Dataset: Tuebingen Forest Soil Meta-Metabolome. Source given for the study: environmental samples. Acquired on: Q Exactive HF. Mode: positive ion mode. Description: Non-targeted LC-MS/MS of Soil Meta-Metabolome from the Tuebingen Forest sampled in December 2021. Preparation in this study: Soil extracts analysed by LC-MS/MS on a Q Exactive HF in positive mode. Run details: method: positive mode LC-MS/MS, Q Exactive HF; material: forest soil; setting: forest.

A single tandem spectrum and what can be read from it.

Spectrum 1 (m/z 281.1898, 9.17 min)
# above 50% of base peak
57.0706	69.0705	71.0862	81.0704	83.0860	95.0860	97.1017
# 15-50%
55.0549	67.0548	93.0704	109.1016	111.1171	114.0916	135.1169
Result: Ion formula C20H25O+; adduct and structure open. Another ion of the same compound would help confirm this. Confidence 0.96.
